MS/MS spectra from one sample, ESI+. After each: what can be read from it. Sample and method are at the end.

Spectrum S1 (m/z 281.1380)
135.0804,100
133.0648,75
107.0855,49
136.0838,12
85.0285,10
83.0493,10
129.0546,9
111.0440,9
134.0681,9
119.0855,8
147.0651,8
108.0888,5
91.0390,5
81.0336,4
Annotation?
Composition C15H21O5+; not identified further. RT 5.6 min.
Peaks:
  81.0336 = C5H5O+
  83.0493 = C5H7O+
  85.0285 = C4H5O2+
  91.0390 = C3H7O3+
  107.0855 = C8H11+
  111.0440 = C6H7O2+
  119.0855 = C9H11+
  129.0546 = C6H9O3+
  133.0648 = C9H9O+
  135.0804 = C9H11O+
  147.0651 = C6H11O4+

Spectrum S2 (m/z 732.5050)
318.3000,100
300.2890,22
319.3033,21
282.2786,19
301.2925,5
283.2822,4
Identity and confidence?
Not annotated. RT 5.6 min.

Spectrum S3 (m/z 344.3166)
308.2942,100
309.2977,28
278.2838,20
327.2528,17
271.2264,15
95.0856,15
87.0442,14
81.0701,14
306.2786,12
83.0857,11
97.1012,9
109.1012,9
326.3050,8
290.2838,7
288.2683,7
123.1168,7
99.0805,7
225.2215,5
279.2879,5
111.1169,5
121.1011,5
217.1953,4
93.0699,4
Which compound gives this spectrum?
Composition C20H42NO3+; not identified further. RT 5.6 min.
Peaks:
  81.0701 = C6H9+
  83.0857 = C6H11+
  87.0442 = C4H7O2+
  93.0699 = C7H9+
  95.0856 = C7H11+
  97.1012 = C7H13+
  99.0805 = C6H11O+
  109.1012 = C8H13+
  111.1169 = C8H15+
  225.2215 = C15H29O+
  271.2264 = C16H31O3+ loss of C4H11N
  278.2838 = C19H36N+ loss of CH6O3
  290.2838 = C20H36N+ loss of 3 H2O
  308.2942 = C20H38NO+ loss of 2 H2O
  326.3050 = C20H40NO2+ loss of H2O

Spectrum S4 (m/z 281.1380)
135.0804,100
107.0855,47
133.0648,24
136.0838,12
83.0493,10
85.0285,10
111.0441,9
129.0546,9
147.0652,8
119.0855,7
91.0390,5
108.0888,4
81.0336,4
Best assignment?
Composition C15H21O5+; not identified further. RT 5.7 min.
Possible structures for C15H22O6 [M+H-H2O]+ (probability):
  Cc1ccc(C2OC(CO)C(O)C(C(O)CO)O2)cc1C, p=0.09
  Cc1ccc(C2OCC(O)C(C(O)C(O)CO)O2)c(C)c1, p=0.05
  other, p=0.86
Peaks:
  81.0336 = C5H5O+
  83.0493 = C5H7O+
  85.0285 = C4H5O2+
  91.0390 = C3H7O3+
  107.0855 = C8H11+
  111.0441 = C6H7O2+
  119.0855 = C9H11+
  129.0546 = C6H9O3+
  133.0648 = C9H9O+
  135.0804 = C9H11O+
  147.0652 = C6H11O4+

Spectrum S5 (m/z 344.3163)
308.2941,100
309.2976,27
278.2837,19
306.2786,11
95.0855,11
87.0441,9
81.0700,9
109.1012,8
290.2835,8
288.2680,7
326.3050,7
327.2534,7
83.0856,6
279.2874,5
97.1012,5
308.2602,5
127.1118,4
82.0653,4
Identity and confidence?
Composition C20H42NO3+; not identified further. RT 5.7 min.
Peaks:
  81.0700 = C6H9+
  82.0653 = C5H8N+
  83.0856 = C6H11+
  87.0441 = C4H7O2+
  95.0855 = C7H11+
  97.1012 = C7H13+
  109.1012 = C8H13+
  127.1118 = C8H15O+
  278.2837 = C19H36N+ loss of CH6O3
  290.2835 = C20H36N+ loss of 3 H2O
  308.2941 = C20H38NO+ loss of 2 H2O
  326.3050 = C20H40NO2+ loss of H2O

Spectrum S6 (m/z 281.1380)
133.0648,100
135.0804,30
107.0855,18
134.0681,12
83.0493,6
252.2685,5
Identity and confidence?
Composition C15H21O5+; not identified further. RT 5.7 min.
Peaks:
  83.0493 = C5H7O+
  107.0855 = C8H11+
  133.0648 = C9H9O+
  135.0804 = C9H11O+

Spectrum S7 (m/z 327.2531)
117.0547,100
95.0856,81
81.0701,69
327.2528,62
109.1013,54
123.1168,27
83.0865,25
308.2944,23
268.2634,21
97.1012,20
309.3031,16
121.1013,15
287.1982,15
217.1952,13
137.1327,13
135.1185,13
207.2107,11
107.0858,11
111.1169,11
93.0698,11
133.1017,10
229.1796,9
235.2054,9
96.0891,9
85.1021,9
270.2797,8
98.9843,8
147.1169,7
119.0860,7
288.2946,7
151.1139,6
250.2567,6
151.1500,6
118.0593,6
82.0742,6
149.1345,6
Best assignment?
Composition C19H35O4+; not identified further. RT 5.8 min.
Peaks:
  81.0701 = C6H9+
  83.0865 = C6H11+
  85.1021 = C6H13+
  93.0698 = C7H9+
  95.0856 = C7H11+
  97.1012 = C7H13+
  107.0858 = C8H11+
  109.1013 = C8H13+
  111.1169 = C8H15+
  117.0547 = C5H9O3+
  119.0860 = C9H11+
  133.1017 = C10H13+
  137.1327 = C10H17+
  147.1169 = C11H15+
  207.2107 = C15H27+
  217.1952 = C16H25+
  229.1796 = C13H25O3+ loss of C6H10O
  235.2054 = C16H27O+ loss of C3H8O3
  327.2528 = C19H35O4+ precursor

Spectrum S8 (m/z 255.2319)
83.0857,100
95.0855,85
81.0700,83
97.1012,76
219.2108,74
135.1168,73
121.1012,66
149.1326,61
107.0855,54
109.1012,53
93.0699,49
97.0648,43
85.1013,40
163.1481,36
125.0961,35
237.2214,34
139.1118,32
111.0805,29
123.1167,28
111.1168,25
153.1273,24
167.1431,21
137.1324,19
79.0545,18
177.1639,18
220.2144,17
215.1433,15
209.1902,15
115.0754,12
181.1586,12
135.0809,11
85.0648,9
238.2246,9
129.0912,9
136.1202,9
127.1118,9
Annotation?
Composition C16H31O2+; not identified further. Likely class: Fatty Acyls. RT 5.8 min.
Peaks:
  79.0545 = C6H7+
  81.0700 = C6H9+
  83.0857 = C6H11+
  85.0648 = C5H9O+
  85.1013 = C6H13+
  93.0699 = C7H9+
  95.0855 = C7H11+
  97.0648 = C6H9O+
  97.1012 = C7H13+
  107.0855 = C8H11+
  109.1012 = C8H13+
  111.0805 = C7H11O+
  111.1168 = C8H15+
  115.0754 = C6H11O2+
  125.0961 = C8H13O+
  127.1118 = C8H15O+
  129.0912 = C7H13O2+
  137.1324 = C10H17+
  139.1118 = C9H15O+
  153.1273 = C10H17O+
  167.1431 = C11H19O+ loss of C5H12O
  177.1639 = C13H21+ loss of C3H10O2
  181.1586 = C12H21O+ loss of C4H10O
  209.1902 = C14H25O+ loss of C2H6O
  219.2108 = C16H27+ loss of 2 H2O
  237.2214 = C16H29O+ loss of H2O

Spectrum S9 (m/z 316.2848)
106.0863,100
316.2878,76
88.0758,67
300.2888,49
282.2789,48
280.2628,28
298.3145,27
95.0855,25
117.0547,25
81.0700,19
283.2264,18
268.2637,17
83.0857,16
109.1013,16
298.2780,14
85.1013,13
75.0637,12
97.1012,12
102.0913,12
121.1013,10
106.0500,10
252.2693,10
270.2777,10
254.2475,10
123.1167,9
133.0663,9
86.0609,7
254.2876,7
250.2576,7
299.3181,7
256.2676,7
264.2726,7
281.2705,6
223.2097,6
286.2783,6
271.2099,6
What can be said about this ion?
Composition C18H38NO3+; not identified further. RT 5.9 min.
Peaks:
  81.0700 = C6H9+
  83.0857 = C6H11+
  85.1013 = C6H13+
  86.0609 = C4H8NO+
  88.0758 = C4H10NO+
  95.0855 = C7H11+
  97.1012 = C7H13+
  102.0913 = C5H12NO+
  106.0500 = C3H8NO3+
  106.0863 = C4H12NO2+
  109.1013 = C8H13+
  117.0547 = C5H9O3+
  252.2693 = C17H34N+ loss of CH2O2 + H2O
  254.2475 = C16H32NO+ loss of C2H6O2
  268.2637 = C17H34NO+ loss of CH4O2
  280.2628 = C18H34NO+ loss of 2 H2O
  316.2878 = C18H38NO3+ precursor

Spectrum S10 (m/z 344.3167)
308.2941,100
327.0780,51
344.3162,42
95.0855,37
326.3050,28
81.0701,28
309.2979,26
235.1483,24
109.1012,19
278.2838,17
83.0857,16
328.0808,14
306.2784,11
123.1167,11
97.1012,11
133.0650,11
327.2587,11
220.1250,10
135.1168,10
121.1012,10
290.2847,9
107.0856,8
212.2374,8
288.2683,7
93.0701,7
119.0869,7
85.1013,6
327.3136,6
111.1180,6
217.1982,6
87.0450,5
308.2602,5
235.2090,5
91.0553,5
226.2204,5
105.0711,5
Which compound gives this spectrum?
Composition C20H42NO3+; not identified further. RT 5.9 min.
Peaks:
  81.0701 = C6H9+
  83.0857 = C6H11+
  85.1013 = C6H13+
  87.0450 = C4H7O2+
  93.0701 = C7H9+
  95.0855 = C7H11+
  97.1012 = C7H13+
  107.0856 = C8H11+
  109.1012 = C8H13+
  212.2374 = C14H30N+
  278.2838 = C19H36N+ loss of CH6O3
  290.2847 = C20H36N+ loss of 3 H2O
  308.2941 = C20H38NO+ loss of 2 H2O
  326.3050 = C20H40NO2+ loss of H2O
  344.3162 = C20H42NO3+ precursor

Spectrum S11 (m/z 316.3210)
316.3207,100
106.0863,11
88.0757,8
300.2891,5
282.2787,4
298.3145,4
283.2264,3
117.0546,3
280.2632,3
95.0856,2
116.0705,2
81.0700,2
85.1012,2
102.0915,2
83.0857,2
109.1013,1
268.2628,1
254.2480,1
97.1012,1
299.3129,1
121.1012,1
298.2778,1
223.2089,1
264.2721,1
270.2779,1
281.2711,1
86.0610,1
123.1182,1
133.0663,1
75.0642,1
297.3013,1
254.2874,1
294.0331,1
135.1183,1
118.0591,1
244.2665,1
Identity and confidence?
Composition C19H42NO2+; not identified further. RT 5.9 min.
Peaks:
  81.0700 = C6H9+
  83.0857 = C6H11+
  85.1012 = C6H13+
  95.0856 = C7H11+
  97.1012 = C7H13+
  109.1013 = C8H13+
  254.2480 = C16H32NO+ loss of C3H10O
  268.2628 = C17H34NO+ loss of C2H8O
  270.2779 = C17H36NO+ loss of C2H6O
  282.2787 = C18H36NO+ loss of CH6O
  300.2891 = C18H38NO2+ loss of CH4
  316.3207 = C19H42NO2+ precursor

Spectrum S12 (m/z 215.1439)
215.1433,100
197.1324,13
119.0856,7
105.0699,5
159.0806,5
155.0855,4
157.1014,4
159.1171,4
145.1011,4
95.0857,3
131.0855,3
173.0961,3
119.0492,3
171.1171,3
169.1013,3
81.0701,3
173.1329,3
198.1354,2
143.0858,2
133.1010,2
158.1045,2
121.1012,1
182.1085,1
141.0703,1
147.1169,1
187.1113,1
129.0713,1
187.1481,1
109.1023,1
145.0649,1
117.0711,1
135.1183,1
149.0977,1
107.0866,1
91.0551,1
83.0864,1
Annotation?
Composition C15H19O+; not identified further. Likely class: Prenol lipids. RT 5.9 min.
Peaks:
  81.0701 = C6H9+
  83.0864 = C6H11+
  91.0551 = C7H7+
  95.0857 = C7H11+
  105.0699 = C8H9+
  119.0492 = C8H7O+ loss of C7H12
  119.0856 = C9H11+ loss of C6H8O
  131.0855 = C10H11+ loss of C5H8O
  133.1010 = C10H13+ loss of C5H6O
  141.0703 = C11H9+ loss of C4H10O
  143.0858 = C11H11+ loss of C4H8O
  145.0649 = C10H9O+ loss of C5H10
  145.1011 = C11H13+ loss of C4H6O
  147.1169 = C11H15+ loss of C4H4O
  155.0855 = C12H11+ loss of C3H8O
  157.1014 = C12H13+ loss of C3H6O
  159.0806 = C11H11O+ loss of C4H8
  159.1171 = C12H15+ loss of C3H4O
  169.1013 = C13H13+ loss of C2H6O
  171.1171 = C13H15+ loss of C2H4O
  173.0961 = C12H13O+ loss of C3H6
  173.1329 = C13H17+ loss of C2H2O
  182.1085 = C14H14+•
  187.1113 = C13H15O+ loss of C2H4
  187.1481 = C14H19+ loss of CO
  197.1324 = C15H17+ loss of H2O
  215.1433 = C15H19O+ precursor

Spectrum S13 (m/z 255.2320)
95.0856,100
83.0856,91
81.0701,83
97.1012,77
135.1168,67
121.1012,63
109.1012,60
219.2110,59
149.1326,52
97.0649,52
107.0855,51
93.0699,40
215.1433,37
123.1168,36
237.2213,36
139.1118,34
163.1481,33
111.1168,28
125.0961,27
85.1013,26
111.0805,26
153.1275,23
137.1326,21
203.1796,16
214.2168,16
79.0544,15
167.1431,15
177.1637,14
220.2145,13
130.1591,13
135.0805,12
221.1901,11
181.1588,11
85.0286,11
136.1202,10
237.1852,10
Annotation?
Composition C16H31O2+; not identified further. Likely class: Fatty Acyls. RT 5.9 min.
Peaks:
  79.0544 = C6H7+
  81.0701 = C6H9+
  83.0856 = C6H11+
  85.0286 = C4H5O2+
  85.1013 = C6H13+
  93.0699 = C7H9+
  95.0856 = C7H11+
  97.0649 = C6H9O+
  97.1012 = C7H13+
  107.0855 = C8H11+
  109.1012 = C8H13+
  111.0805 = C7H11O+
  111.1168 = C8H15+
  125.0961 = C8H13O+
  137.1326 = C10H17+
  139.1118 = C9H15O+
  153.1275 = C10H17O+
  167.1431 = C11H19O+ loss of C5H12O
  177.1637 = C13H21+ loss of C3H10O2
  181.1588 = C12H21O+ loss of C4H10O
  203.1796 = C15H23+ loss of CH8O2
  219.2110 = C16H27+ loss of 2 H2O
  221.1901 = C15H25O+ loss of CH6O
  237.2213 = C16H29O+ loss of H2O

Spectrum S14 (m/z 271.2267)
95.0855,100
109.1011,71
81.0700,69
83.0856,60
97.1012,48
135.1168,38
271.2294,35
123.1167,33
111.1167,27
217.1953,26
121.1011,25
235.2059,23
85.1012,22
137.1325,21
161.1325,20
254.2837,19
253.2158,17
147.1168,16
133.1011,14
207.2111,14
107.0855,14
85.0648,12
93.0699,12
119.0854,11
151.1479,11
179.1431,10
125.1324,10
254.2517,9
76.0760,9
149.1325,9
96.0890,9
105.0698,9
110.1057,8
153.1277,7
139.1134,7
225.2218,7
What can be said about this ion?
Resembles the [M+H]+ spectrum of 12-Hydroxy lauric acid (O=C(O)CCCCCCCCCCCO, m/z 217.1798); the precursor differs by +C4H6. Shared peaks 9, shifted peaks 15. So [M+H]+ of C16H30O3. The link is tentative. RT 5.9 min.
Peaks:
  81.0700 = C6H9+
  83.0856 = C6H11+
  85.0648 = C5H9O+
  85.1012 = C6H13+
  93.0699 = C7H9+
  95.0855 = C7H11+
  97.1012 = C7H13+
  107.0855 = C8H11+
  109.1011 = C8H13+
  111.1167 = C8H15+
  125.1324 = C9H17+
  133.1011 = C10H13+
  137.1325 = C10H17+
  147.1168 = C11H15+
  149.1325 = C11H17+
  151.1479 = C11H19+
  153.1277 = C10H17O+
  217.1953 = C16H25+ loss of 3 H2O
  235.2059 = C16H27O+ loss of 2 H2O
  253.2158 = C16H29O2+ loss of H2O
  271.2294 = C16H31O3+ precursor

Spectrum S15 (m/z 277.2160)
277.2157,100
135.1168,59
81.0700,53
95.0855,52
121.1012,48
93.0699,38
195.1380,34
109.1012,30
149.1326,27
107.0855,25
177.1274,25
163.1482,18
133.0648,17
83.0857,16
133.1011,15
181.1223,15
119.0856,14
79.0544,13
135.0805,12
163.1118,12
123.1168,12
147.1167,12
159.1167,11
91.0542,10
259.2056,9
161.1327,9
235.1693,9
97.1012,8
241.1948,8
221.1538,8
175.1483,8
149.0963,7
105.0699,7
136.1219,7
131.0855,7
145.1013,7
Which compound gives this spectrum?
Composition C18H29O2+; not identified further. RT 5.9 min.
Peaks:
  79.0544 = C6H7+
  81.0700 = C6H9+
  83.0857 = C6H11+
  91.0542 = C7H7+
  93.0699 = C7H9+
  95.0855 = C7H11+
  97.1012 = C7H13+
  105.0699 = C8H9+
  107.0855 = C8H11+
  109.1012 = C8H13+
  119.0856 = C9H11+
  131.0855 = C10H11+
  133.0648 = C9H9O+
  133.1011 = C10H13+
  135.0805 = C9H11O+
  145.1013 = C11H13+
  147.1167 = C11H15+
  149.0963 = C10H13O+
  149.1326 = C11H17+
  159.1167 = C12H15+
  161.1327 = C12H17+
  163.1118 = C11H15O+
  163.1482 = C12H19+
  175.1483 = C13H19+
  177.1274 = C12H17O+
  181.1223 = C11H17O2+ loss of C7H12
  195.1380 = C12H19O2+ loss of C6H10
  221.1538 = C14H21O2+ loss of C4H8
  235.1693 = C15H23O2+ loss of C3H6
  241.1948 = C18H25+ loss of 2 H2O
  259.2056 = C18H27O+ loss of H2O
  277.2157 = C18H29O2+ precursor

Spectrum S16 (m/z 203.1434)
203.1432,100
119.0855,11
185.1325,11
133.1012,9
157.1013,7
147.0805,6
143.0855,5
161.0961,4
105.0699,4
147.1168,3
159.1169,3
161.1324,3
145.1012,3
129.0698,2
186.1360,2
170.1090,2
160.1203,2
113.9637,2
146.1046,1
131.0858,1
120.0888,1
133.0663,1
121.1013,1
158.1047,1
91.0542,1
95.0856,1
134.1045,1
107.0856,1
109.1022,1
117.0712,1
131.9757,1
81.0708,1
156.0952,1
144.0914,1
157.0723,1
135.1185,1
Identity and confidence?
Composition C14H19O+; not identified further. RT 6.0 min.
Peaks:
  81.0708 = C6H9+
  91.0542 = C7H7+
  95.0856 = C7H11+
  105.0699 = C8H9+ loss of C6H10O
  107.0856 = C8H11+ loss of C6H8O
  109.1022 = C8H13+ loss of C6H6O
  119.0855 = C9H11+ loss of C5H8O
  129.0698 = C10H9+ loss of C4H10O
  131.0858 = C10H11+ loss of C4H8O
  133.1012 = C10H13+ loss of C4H6O
  143.0855 = C11H11+ loss of C3H8O
  145.1012 = C11H13+ loss of C3H6O
  147.0805 = C10H11O+ loss of C4H8
  147.1168 = C11H15+ loss of C3H4O
  157.1013 = C12H13+ loss of C2H6O
  159.1169 = C12H15+ loss of C2H4O
  161.0961 = C11H13O+ loss of C3H6
  161.1324 = C12H17+ loss of C2H2O
  170.1090 = C13H14+•
  185.1325 = C14H17+ loss of H2O
  203.1432 = C14H19O+ precursor

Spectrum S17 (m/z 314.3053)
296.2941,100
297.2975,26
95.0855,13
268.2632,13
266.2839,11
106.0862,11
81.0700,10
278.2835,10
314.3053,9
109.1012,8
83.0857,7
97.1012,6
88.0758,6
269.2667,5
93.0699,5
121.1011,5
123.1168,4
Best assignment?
Composition C19H40NO2+; not identified further. RT 6.0 min.
Peaks:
  81.0700 = C6H9+
  83.0857 = C6H11+
  88.0758 = C4H10NO+
  93.0699 = C7H9+
  95.0855 = C7H11+
  97.1012 = C7H13+
  106.0862 = C4H12NO2+
  109.1012 = C8H13+
  266.2839 = C18H36N+ loss of CH4O2
  268.2632 = C17H34NO+ loss of C2H6O
  278.2835 = C19H36N+ loss of 2 H2O
  296.2941 = C19H38NO+ loss of H2O
  314.3053 = C19H40NO2+ precursor

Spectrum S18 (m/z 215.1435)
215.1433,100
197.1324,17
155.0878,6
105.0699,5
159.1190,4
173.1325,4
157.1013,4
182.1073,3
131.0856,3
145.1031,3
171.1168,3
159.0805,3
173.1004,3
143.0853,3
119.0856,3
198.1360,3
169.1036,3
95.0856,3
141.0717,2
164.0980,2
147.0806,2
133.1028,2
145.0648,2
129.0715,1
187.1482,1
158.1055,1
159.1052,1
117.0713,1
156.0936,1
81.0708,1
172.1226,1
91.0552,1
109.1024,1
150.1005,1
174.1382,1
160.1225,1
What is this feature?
Composition C15H19O+; not identified further. Possibly formed in the source. RT 6.0 min.
Peaks:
  81.0708 = C6H9+
  91.0552 = C7H7+
  95.0856 = C7H11+
  105.0699 = C8H9+
  119.0856 = C9H11+ loss of C6H8O
  131.0856 = C10H11+ loss of C5H8O
  143.0853 = C11H11+ loss of C4H8O
  145.0648 = C10H9O+ loss of C5H10
  147.0806 = C10H11O+ loss of C5H8
  157.1013 = C12H13+ loss of C3H6O
  159.0805 = C11H11O+ loss of C4H8
  171.1168 = C13H15+ loss of C2H4O
  173.1325 = C13H17+ loss of C2H2O
  187.1482 = C14H19+ loss of CO
  197.1324 = C15H17+ loss of H2O
  215.1433 = C15H19O+ precursor

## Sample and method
Listed for the study as a whole: Homo sapiens, Propionibacterium acnes
Acquired on: Q Exactive
Preparation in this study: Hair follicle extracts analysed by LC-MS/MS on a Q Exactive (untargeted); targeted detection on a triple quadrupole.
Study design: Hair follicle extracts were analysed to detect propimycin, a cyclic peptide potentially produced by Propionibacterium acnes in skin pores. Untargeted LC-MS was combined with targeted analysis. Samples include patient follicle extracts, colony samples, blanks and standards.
Title: hair follicles propimycin detection
